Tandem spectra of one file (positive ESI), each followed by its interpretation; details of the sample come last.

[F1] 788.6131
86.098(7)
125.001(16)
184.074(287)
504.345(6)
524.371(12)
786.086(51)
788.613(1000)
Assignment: [M+H]+ of PC 36:1, C44H86NO8P (rule-based lipid annotation). It comes off at 7.4 min.
Annotated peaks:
- 788.613: precursor
- 524.371: C26H55NO7P+
- 184.074: C5H15NO4P+
- 125.001: C2H6O4P+

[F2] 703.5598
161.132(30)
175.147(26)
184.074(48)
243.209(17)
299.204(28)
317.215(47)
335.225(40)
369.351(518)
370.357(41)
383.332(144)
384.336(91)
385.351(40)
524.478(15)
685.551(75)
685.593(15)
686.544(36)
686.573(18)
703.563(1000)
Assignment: Composition C47H75O4+; not identified further. Class: Steroids and steroid derivatives. It comes off at 7.5 min.
Annotated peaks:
- 703.563: precursor
- 685.551: C47H73O3+
- 383.332: C27H43O+
- 369.351: C27H45+
- 335.225: C20H31O4+
- 299.204: C20H27O2+
- 175.147: C13H19+
- 161.132: C12H17+

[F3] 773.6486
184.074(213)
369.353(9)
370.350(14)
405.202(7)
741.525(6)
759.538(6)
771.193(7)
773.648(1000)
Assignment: [M+H]+ of SM 39:1;O2, C44H89N2O6P (rule-based lipid annotation). It comes off at 7.5 min.
Annotated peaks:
- 773.648: precursor
- 370.350: C26H44N+
- 369.353: C27H45+
- 184.074: C5H15NO4P+

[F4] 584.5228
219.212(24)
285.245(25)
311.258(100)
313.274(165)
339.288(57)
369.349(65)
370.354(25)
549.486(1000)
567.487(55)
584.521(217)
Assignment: Ion C35H70NO5+, likely [M+NH4]+ of C35H66O5; structure open. Class: Glycerolipids. It comes off at 7.6 min.
Annotated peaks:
- 584.521: precursor
- 549.486: C35H65O4+
- 339.288: C21H39O3+
- 313.274: C19H37O3+
- 311.258: C19H35O3+

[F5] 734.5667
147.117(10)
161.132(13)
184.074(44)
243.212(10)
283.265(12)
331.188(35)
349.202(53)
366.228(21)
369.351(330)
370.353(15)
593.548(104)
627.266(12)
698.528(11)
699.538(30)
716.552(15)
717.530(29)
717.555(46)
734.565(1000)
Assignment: Formula only (level 4): ion C40H81NO8P+; adduct uncertain. It comes off at 7.6 min.
Annotated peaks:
- 734.565: precursor
- 699.538: C40H76O7P+
- 593.548: C38H73O4+
- 369.351: C27H45+
- 366.228: C20H32NO5+
- 349.202: C20H29O5+
- 331.188: C13H32O7P+
- 184.074: C5H15NO4P+

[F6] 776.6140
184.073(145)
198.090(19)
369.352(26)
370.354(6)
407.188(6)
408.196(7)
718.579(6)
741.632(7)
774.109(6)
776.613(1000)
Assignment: Fragments are those of a phosphatidylcholine. Mass fits PC 35:0, C43H86NO8P, as [M+H]+. It comes off at 7.6 min.
Annotated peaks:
- 776.613: precursor
- 718.579: C40H81NO7P+
- 369.352: C27H45+
- 184.073: C5H15NO4P+

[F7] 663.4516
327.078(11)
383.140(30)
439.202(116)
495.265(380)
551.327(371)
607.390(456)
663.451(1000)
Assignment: C42H63O4P, seen as [M+H]+. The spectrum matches Tris(2,4-di-tert-butylphenyl)phosphate, c1cc(OP(=O)(Oc2ccc(C(C)(C)C)cc2C(C)(C)C)Oc2ccc(C(C)(C)C)cc2C(C)(C)C)c(C(C)(C)C)cc1C(C)(C)C (MSI level 2). Compound class: Organic acids and derivatives > Organic phosphoric acids and derivatives. It comes off at 7.6 min.
Annotated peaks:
- 663.451: precursor
- 607.390: C38H56O4P+
- 551.327: C34H48O4P+
- 495.265: C30H40O4P+
- 439.202: C26H32O4P+
- 383.140: C22H24O4P+

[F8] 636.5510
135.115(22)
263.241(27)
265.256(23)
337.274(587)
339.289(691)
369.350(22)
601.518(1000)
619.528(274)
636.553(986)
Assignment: Head-group and chain ions give diacylglycerol: DG 18:1_18:2, C39H70O5, [M+NH4]+. It comes off at 7.7 min.
Annotated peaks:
- 636.553: precursor
- 619.528: C39H71O5+
- 601.518: C39H69O4+
- 339.289: C21H39O3+
- 337.274: C21H37O3+

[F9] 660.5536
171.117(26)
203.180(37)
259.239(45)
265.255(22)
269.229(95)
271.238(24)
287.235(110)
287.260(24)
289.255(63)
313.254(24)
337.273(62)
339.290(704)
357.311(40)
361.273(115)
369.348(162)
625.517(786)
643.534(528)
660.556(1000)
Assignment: [M+NH4]+ of DG 18:1_20:4, C41H70O5 (rule-based lipid annotation). Double-bond positions are not determined. It comes off at 7.7 min.
Annotated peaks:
- 660.556: precursor
- 643.534: C41H71O5+
- 625.517: C41H69O4+
- 361.273: C23H37O3+
- 339.290: C21H39O3+
- 337.273: C21H37O3+
- 289.255: C20H33O+
- 287.235: C20H31O+
- 269.229: C20H29+
- 203.180: C15H23+

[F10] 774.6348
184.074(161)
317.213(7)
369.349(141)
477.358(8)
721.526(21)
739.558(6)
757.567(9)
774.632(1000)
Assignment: ether phosphatidylcholine; PC O-36:1; C44H88NO7P; [M+H]+. It comes off at 7.7 min.
Annotated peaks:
- 774.632: precursor
- 317.213: C20H29O3+
- 184.074: C5H15NO4P+

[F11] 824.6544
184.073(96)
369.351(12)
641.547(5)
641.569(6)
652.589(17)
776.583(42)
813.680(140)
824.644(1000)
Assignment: Lipid: PC O-40:4 (C48H90NO7P, [M+H]+). Only the total of carbons and double bonds is known. It comes off at 7.7 min.
Annotated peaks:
- 369.351: C27H45+
- 184.073: C5H15NO4P+

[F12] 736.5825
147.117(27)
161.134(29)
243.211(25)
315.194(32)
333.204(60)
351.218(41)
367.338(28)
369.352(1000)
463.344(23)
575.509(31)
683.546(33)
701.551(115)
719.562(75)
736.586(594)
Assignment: Ion C47H78NO5+, likely [M+NH4]+ of C47H74O5; structure open. Class: Steroids and steroid derivatives. It comes off at 7.9 min.
Annotated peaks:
- 736.586: precursor
- 719.562: C47H75O5+
- 701.551: C47H73O4+
- 369.352: C27H45+
- 351.218: C20H31O5+
- 333.204: C20H29O4+

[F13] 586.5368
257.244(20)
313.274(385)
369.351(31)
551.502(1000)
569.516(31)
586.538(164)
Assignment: Level 3: DG 16:0_16:0 | C35H68O5 | [M+NH4]+. Branching and the place of the chain on the backbone are not determined. It comes off at 7.9 min.
Annotated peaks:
- 586.538: precursor
- 551.502: C35H67O4+
- 313.274: C19H37O3+

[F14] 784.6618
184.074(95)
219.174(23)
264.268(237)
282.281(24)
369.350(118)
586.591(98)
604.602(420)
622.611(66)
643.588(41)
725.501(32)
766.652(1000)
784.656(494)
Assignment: Ion C46H90NO8+, likely [M+H]+ of C46H89NO8; structure open. Class: Sphingolipids. It comes off at 8.0 min.
Annotated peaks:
- 766.652: C46H88NO7+
- 643.588: C39H79O6+
- 622.611: C40H80NO3+
- 604.602: C40H78NO2+
- 586.591: C40H76NO+
- 369.350: C27H45+
- 264.268: C18H34N+

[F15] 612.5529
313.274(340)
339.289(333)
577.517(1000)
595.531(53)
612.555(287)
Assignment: Head-group and chain ions give diacylglycerol: DG 16:0_18:1, C37H70O5, [M+NH4]+. Double-bond positions are not determined. It comes off at 8.0 min.
Annotated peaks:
- 612.555: precursor
- 595.531: C37H71O5+
- 577.517: C37H69O4+
- 339.289: C21H39O3+
- 313.274: C19H37O3+

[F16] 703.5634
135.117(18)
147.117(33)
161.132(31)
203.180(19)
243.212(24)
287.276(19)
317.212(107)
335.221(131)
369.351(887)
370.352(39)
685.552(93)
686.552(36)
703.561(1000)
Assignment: Composition C47H75O4+; not identified further. Class: Steroids and steroid derivatives. It comes off at 8.0 min.
Annotated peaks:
- 703.561: precursor
- 685.552: C47H73O3+
- 369.351: C27H45+
- 335.221: C20H31O4+
- 317.212: C20H29O3+

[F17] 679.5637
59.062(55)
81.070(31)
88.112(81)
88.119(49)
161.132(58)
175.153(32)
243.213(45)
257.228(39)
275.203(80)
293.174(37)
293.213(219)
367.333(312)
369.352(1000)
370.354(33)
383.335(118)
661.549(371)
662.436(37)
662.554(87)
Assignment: Composition C45H75O4+; not identified further. Another ion of the same compound would help confirm this. It comes off at 8.1 min.
Annotated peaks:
- 383.335: C27H43O+
- 369.352: C27H45+
- 293.213: C18H29O3+
- 243.213: C18H27+
- 161.132: C12H17+

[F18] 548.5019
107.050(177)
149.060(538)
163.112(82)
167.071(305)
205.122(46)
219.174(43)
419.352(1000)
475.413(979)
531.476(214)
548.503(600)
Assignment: Composition C35H66NO3+; not identified further. Class: Fatty Acyls. It comes off at 8.2 min.
Annotated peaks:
- 548.503: precursor
- 531.476: C35H63O3+
- 475.413: C31H55O3+
- 419.352: C27H47O3+
- 219.174: C15H23O+
- 205.122: C13H17O2+
- 167.071: C9H11O3+
- 163.112: C11H15O+
- 149.060: C9H9O2+
- 107.050: C7H7O+

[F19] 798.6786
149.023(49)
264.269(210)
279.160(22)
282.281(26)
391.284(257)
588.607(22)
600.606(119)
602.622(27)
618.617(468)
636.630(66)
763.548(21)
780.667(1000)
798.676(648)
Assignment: Level 4: C47H91NO8 | [M+H]+. It comes off at 8.2 min.
Annotated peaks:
- 798.676: precursor
- 780.667: C47H90NO7+
- 636.630: C41H82NO3+
- 618.617: C41H80NO2+
- 600.606: C41H78NO+
- 391.284: C24H39O4+
- 264.269: C18H34N+
- 149.023: C8H5O3+

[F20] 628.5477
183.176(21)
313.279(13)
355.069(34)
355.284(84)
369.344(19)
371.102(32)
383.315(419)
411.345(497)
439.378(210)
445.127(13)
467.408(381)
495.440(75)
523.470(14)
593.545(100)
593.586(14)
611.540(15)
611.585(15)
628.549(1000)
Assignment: [M+NH4]+ of TG 34:0, C37H70O6 (rule-based lipid annotation). Sum composition; the individual chains are not resolved. It comes off at 8.3 min.
Annotated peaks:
- 628.549: precursor
- 495.440: C31H59O4+
- 467.408: C29H55O4+
- 439.378: C27H51O4+
- 411.345: C25H47O4+
- 383.315: C23H43O4+
- 355.284: C21H39O4+
- 183.176: C12H23O+

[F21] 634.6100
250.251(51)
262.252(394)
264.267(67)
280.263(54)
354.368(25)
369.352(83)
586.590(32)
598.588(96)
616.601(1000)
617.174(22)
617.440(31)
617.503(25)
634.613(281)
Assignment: Ion C41H80NO3+, likely [M+H]+ of C41H79NO3; structure open. It comes off at 8.3 min.
Annotated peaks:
- 634.613: precursor
- 616.601: C41H78NO2+
- 280.263: C18H34NO+
- 264.267: C18H34N+
- 262.252: C18H32N+

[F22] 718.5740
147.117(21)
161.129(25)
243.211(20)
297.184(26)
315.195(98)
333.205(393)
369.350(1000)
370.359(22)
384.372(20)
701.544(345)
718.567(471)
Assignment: Ion C47H76NO4+, likely [M+NH4]+ of C47H72O4; structure open. Class: Steroids and steroid derivatives. It comes off at 8.4 min.
Annotated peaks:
- 369.350: C27H45+
- 333.205: C20H29O4+
- 315.195: C20H27O3+
Possible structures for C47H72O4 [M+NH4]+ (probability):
- CCCCC1CCC(c2ccc(OC(=O)CCC(=O)OC3CCC4(C)C(=CCC5C4CCC4(C)C(C(C)CCCC(C)C)CCC54)C3)cc2)CC1, p=0.15
- CC(C)CCCC(C)C1CCC2C3CC=C4CC(OC(=O)CCCC=CCC5C=CC(=O)C5=CC=CCCCCCO)CCC4(C)C3CCC12C (in silico), p=0.05
- something else, p=0.80

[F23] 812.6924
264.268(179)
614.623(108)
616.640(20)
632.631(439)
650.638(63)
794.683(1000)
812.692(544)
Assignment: Ion C48H94NO8+, likely [M+H]+ of C48H93NO8; structure open. Class: Sphingolipids. It comes off at 8.4 min.
Annotated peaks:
- 812.692: precursor
- 794.683: C48H92NO7+
- 632.631: C42H82NO2+
- 614.623: C42H80NO+
- 264.268: C18H34N+

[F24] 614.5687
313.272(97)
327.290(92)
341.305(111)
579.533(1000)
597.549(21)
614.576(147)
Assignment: Ion formula probably C37H76NO5+. It comes off at 8.5 min.
Annotated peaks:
- 614.576: precursor
- 579.533: C37H71O4+
- 341.305: C21H41O3+
- 327.290: C20H39O3+

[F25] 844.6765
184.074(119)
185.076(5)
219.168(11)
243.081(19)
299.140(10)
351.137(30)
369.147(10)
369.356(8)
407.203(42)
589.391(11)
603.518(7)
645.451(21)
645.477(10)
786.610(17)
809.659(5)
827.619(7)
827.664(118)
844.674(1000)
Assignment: Lipid: PC 40:1 (C48H94NO8P, [M+H]+). Only the total of carbons and double bonds is known. It comes off at 8.5 min.
Annotated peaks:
- 844.674: precursor
- 645.451: C35H66O8P+
- 589.391: C31H58O8P+
- 299.140: C15H24O4P+
- 184.074: C5H15NO4P+

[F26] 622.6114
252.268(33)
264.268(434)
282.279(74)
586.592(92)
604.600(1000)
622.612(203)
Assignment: Cer 18:1;O2/22:0, C40H79NO3, [M+H]+; ceramide by its class-specific fragments. Double-bond positions are not determined. It comes off at 8.5 min.
Annotated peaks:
- 622.612: precursor
- 604.600: C40H78NO2+
- 586.592: C40H76NO+
- 282.279: C18H36NO+
- 264.268: C18H34N+

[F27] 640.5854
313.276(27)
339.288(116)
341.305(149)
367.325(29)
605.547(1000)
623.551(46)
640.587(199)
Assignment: Ion C39H78NO5+, likely [M+NH4]+ of C39H74O5; structure open. Class: Glycerolipids. It comes off at 8.5 min.
Annotated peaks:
- 640.587: precursor
- 605.547: C39H73O4+
- 341.305: C21H41O3+
- 339.288: C21H39O3+

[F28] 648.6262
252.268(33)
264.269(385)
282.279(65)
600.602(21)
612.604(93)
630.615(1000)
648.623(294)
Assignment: Lipid: Cer 18:1;O2/24:1 (C42H81NO3, [M+H]+). Double-bond positions are not determined. It comes off at 8.5 min.
Annotated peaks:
- 648.623: precursor
- 630.615: C42H80NO2+
- 282.279: C18H36NO+
- 264.269: C18H34N+

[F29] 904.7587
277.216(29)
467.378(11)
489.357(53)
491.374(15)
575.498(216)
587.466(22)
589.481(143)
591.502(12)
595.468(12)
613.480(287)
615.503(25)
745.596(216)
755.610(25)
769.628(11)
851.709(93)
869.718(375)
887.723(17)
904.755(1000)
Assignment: Ion C55H102NO8+, likely [M+NH4]+ of C55H98O8; structure open. Class: Glycerolipids. It comes off at 8.5 min.
Annotated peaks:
- 904.755: precursor
- 869.718: C55H97O7+
- 851.709: C55H95O6+
- 745.596: C46H81O7+
- 615.503: C39H67O5+
- 589.481: C37H65O5+
- 587.466: C37H63O5+
- 277.216: C18H29O2+

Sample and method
Source: Rattus norvegicus
Feeding state: Fast
Treatment: caloric restriction 40%
Method: reversed phase LC-QTOF
Material: plasma
Genotype: low capacity runner
Time: 52 weeks of diet
Title: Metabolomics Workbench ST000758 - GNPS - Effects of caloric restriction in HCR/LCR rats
